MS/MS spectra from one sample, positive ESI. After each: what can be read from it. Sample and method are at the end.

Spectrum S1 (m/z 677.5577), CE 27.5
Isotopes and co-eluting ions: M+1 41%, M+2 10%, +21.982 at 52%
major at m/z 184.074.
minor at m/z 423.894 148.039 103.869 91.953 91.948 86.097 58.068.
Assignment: Fragments are those of a sphingomyelin. Mass fits SM 32:0;O2, C37H77N2O6P, as [M+H]+. Sum composition; the individual chains are not resolved. It comes off at 448 s.
Assigned peaks: m/z 184.074 C5H15NO4P+

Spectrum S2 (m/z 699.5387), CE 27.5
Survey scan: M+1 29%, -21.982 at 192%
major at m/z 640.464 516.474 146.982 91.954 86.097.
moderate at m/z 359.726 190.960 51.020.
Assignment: [M+Na]+ of SM 32:0;O2, C37H77N2O6P. Confidence 0.92. It comes off at 449 s.
Assigned peaks: m/z 86.097 C5H12N+ | m/z 146.982 C2H5NaO4P+

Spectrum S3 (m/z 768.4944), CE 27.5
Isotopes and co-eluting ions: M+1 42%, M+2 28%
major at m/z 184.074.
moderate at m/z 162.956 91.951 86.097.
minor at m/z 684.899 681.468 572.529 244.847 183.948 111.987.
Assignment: The ion is C40H76KNO8P+. Likely class: Glycerophospholipids. This ion alone may not settle the call. Confidence 0.90. It comes off at 455 s.
Assigned peaks: m/z 86.097 C5H12N+ | m/z 162.956 C2H5KO4P+

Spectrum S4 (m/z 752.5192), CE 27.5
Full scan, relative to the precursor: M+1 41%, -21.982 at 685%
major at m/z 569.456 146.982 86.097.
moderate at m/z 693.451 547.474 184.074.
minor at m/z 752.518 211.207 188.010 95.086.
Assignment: Likely formula C40H76NO8P ([M+Na]+, ion C40H76NNaO8P+). Likely class: Glycerophospholipids. Confidence 0.96. It comes off at 461 s.
Assigned peaks: m/z 86.097 C5H12N+ | m/z 95.086 C7H11+ | m/z 146.982 C2H5NaO4P+ | m/z 693.451 C37H67NaO8P+ loss of C3H9N | m/z 752.518 C40H76NNaO8P+ precursor

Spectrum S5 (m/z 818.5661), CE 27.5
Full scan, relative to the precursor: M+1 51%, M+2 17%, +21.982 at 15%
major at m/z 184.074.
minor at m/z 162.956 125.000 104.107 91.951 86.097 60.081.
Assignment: The ion is C47H81NO8P+. Likely class: Glycerophospholipids. Confidence 0.94. It comes off at 471 s.
Assigned peaks: m/z 86.097 C5H12N+ | m/z 184.074 C5H15NO4P+

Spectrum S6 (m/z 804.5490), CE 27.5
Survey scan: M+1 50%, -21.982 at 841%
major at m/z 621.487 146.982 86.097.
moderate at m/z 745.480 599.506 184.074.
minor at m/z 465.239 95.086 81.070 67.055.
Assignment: The ion is C44H80NNaO8P+. Likely class: Glycerophospholipids. Confidence 0.96. It comes off at 478 s.
Assigned peaks: m/z 81.070 C6H9+ | m/z 86.097 C5H12N+ | m/z 146.982 C2H5NaO4P+ | m/z 745.480 C41H71NaO8P+ loss of C3H9N

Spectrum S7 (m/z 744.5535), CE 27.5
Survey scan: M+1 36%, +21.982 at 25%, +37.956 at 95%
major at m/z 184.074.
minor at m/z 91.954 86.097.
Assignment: Likely formula C41H78NO8P ([M+H]+, ion C41H79NO8P+). Likely class: Glycerophospholipids. Confidence 0.93. It comes off at 487 s.
Assigned peaks: m/z 184.074 C5H15NO4P+

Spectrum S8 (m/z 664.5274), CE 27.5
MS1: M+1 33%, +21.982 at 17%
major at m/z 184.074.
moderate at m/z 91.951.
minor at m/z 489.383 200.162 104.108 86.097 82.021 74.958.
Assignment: Level 3: PC O-28:0 | C36H74NO7P | [M+H]+. Only the total of carbons and double bonds is known. It comes off at 487 s.
Assigned peaks: m/z 184.074 C5H15NO4P+

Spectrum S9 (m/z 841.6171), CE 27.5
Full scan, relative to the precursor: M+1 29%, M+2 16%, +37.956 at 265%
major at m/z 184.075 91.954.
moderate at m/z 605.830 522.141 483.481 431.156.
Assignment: No confident match or formula. It comes off at 487 s.

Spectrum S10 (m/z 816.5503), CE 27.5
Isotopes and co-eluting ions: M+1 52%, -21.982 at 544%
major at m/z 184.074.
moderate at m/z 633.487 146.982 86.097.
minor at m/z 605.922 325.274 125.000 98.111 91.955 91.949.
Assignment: The ion is C45H80NNaO8P+. This ion alone may not settle the call. Confidence 0.98. It comes off at 494 s.
Assigned peaks: m/z 86.097 C5H12N+ | m/z 146.982 C2H5NaO4P+

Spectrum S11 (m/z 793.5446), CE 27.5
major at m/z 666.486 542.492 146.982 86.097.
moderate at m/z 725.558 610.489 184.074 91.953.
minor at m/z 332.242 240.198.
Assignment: No annotation. It comes off at 505 s.

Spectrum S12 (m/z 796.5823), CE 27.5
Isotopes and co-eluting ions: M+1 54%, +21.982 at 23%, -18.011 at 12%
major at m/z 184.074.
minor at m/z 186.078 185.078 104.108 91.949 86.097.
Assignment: The ion is C45H83NO8P+. Likely class: Glycerophospholipids. Confidence 1.00. It comes off at 527 s.
Assigned peaks: m/z 86.097 C5H12N+ | m/z 184.074 C5H15NO4P+

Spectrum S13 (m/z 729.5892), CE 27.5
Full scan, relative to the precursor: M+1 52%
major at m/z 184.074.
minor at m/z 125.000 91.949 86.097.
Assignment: [M+H]+ of SM 36:2;O2, C41H81N2O6P. Confidence 1.00. It comes off at 530 s.
Assigned peaks: m/z 86.097 C5H12N+ | m/z 184.074 C5H15NO4P+

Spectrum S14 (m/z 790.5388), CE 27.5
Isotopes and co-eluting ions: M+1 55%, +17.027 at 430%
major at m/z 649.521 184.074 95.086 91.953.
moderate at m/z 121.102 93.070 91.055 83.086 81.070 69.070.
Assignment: The ion is C45H77NO8P+. Likely class: Glycerophospholipids. Confidence 1.00. It comes off at 541 s.
Assigned peaks: m/z 69.070 C5H9+ | m/z 81.070 C6H9+ | m/z 83.086 C6H11+ | m/z 91.055 C7H7+ | m/z 93.070 C7H9+ | m/z 95.086 C7H11+ | m/z 121.102 C9H13+ | m/z 184.074 C5H15NO4P+ | m/z 649.521 C43H69O4+

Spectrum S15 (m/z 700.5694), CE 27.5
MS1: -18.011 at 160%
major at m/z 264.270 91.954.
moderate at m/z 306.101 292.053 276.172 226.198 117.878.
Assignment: Lipid: HexCer 18:1;O2/16:0 (C40H77NO8, [M+H]+). Double-bond positions are not determined. It comes off at 544 s.
Assigned peaks: m/z 264.270 C18H34N+

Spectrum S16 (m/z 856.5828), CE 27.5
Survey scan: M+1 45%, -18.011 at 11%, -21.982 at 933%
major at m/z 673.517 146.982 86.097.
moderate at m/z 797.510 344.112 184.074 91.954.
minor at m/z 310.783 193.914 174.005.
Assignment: [M+Na]+ of PC 40:6, C48H84NO8P. This ion alone may not settle the call. Confidence 0.91. It comes off at 567 s.
Assigned peaks: m/z 86.097 C5H12N+ | m/z 146.982 C2H5NaO4P+ | m/z 797.510 C45H75NaO8P+ loss of C3H9N

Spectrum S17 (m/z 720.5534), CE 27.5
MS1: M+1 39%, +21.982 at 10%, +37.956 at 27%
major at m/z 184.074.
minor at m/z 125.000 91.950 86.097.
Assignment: The ion is C39H79NO8P+. Likely class: Glycerophospholipids. Confidence 1.00. It comes off at 573 s.
Assigned peaks: m/z 184.074 C5H15NO4P+

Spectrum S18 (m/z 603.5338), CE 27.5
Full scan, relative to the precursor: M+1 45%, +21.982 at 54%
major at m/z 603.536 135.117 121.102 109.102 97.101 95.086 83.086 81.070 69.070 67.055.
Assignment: The ion is C39H71O4+. Likely class: Glycerolipids. Confidence 1.00. It comes off at 574 s.
Assigned peaks: m/z 67.055 C5H7+ | m/z 69.070 C5H9+ | m/z 81.070 C6H9+ | m/z 83.086 C6H11+ | m/z 95.086 C7H11+ | m/z 97.101 C7H13+ | m/z 109.102 C8H13+ | m/z 121.102 C9H13+ | m/z 135.117 C10H15+ | m/z 603.536 C39H71O4+ precursor

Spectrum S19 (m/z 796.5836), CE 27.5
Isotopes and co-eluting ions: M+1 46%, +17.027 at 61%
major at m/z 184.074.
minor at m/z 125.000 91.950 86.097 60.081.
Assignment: The ion is C45H83NO8P+. Likely class: Glycerophospholipids. Confidence 1.00. It comes off at 585 s.
Assigned peaks: m/z 86.097 C5H12N+ | m/z 184.074 C5H15NO4P+

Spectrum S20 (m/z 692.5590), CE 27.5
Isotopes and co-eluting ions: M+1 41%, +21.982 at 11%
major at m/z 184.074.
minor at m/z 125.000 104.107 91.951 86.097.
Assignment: Level 3: PC O-30:0 | C38H78NO7P | [M+H]+. Sum composition; the individual chains are not resolved. It comes off at 591 s.
Assigned peaks: m/z 184.074 C5H15NO4P+

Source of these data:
Acquired on: Thermo Q Exactive Orbitrap
Study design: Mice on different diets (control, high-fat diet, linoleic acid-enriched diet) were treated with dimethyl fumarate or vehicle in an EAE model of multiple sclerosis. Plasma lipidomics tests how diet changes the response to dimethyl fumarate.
Run type: pooled QC
This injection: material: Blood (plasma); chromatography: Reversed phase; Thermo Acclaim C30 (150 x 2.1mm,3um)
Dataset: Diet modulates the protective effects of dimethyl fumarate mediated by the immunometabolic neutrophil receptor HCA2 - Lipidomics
